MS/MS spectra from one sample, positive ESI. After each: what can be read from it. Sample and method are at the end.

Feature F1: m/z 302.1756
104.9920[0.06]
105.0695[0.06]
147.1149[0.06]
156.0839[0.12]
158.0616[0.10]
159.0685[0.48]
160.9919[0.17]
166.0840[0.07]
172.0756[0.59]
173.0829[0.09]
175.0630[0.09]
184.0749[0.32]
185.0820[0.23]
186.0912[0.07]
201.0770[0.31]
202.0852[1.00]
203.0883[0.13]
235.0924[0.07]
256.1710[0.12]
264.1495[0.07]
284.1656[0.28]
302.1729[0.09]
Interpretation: Ion C18H24NO3+; neutral C18H23NO3, RDBE 8; structure open. Retention 4.1 min.
Assigned peaks: 302.1729 precursor; 284.1656 C18H22NO2+ (H2O lost); 202.0852 C12H12NO2+; 201.0770 C12H11NO2+•; 186.0912 C12H12NO+; 184.0749 C12H10NO+; 172.0756 C11H10NO+; 159.0685 C10H9NO+•; 105.0695 C8H9+

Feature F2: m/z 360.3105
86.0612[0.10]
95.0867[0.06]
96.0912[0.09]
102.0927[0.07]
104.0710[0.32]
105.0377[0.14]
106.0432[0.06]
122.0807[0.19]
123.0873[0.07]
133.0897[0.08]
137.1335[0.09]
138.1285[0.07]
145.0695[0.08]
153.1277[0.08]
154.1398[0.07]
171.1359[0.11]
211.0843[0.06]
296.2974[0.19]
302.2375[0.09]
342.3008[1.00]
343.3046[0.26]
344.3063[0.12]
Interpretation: Ion formula C20H42NO4+; adduct and structure open. Retention 7.6 min.
Assigned peaks: 342.3008 C20H40NO3+ (H2O lost); 153.1277 C10H17O+; 122.0807 C4H12NO3+; 104.0710 C4H10NO2+

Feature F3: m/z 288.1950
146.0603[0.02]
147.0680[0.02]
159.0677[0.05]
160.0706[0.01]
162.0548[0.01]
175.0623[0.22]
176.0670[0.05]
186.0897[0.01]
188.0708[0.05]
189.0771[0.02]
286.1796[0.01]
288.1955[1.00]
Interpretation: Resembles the [M+H]+ spectrum of 1-Methyl-2-nonylquinolin-4(1H)-one (CCCCCCCCCc1cc(=O)c2ccccc2n1C, m/z 286.2165); the precursor differs by +O -CH2. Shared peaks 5, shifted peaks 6. Formula C18H25NO2, [M+H]+. The link is tentative. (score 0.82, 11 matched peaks). Retention 6.5 min.
Assigned peaks: 288.1955 precursor; 189.0771 C11H11NO2+•; 188.0708 C11H10NO2+; 175.0623 C10H9NO2+•; 162.0548 C9H8NO2+; 159.0677 C10H9NO+•; 146.0603 C9H8NO+

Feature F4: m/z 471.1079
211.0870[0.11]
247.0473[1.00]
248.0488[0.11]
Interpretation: Ion formula C26H16N4NaO4+; adduct and structure open. Retention 4.3 min.
Assigned peaks: 247.0473 C13H8N2NaO2+

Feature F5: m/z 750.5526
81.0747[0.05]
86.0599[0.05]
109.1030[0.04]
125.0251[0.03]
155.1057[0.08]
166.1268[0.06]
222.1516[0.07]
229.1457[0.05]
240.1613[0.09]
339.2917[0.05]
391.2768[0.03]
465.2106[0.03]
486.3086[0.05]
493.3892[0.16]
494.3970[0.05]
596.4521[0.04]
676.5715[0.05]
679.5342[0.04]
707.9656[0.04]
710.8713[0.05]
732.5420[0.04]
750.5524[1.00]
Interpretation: Level 4: C39H69F2N9O3 | [M+H]+. Retention 10.8 min.
Assigned peaks: 750.5524 precursor; 732.5420 C39H68F2N9O2+ (H2O lost); 676.5715 C38H70F2N8+•; 486.3086 C21H38F2N9O2+; 222.1516 C8H18F2N5+; 125.0251 C4H2FN4+; 86.0599 C4H8NO+

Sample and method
Organism: Pseudomonas aeruginosa
MS platform: impact
Setting: static 24-well plate, 37 C
Medium: Romling artificial sputum medium
Strain: PAO1
Porcine gastric mucin % w/v: 0.5
Time: 72 h
Title: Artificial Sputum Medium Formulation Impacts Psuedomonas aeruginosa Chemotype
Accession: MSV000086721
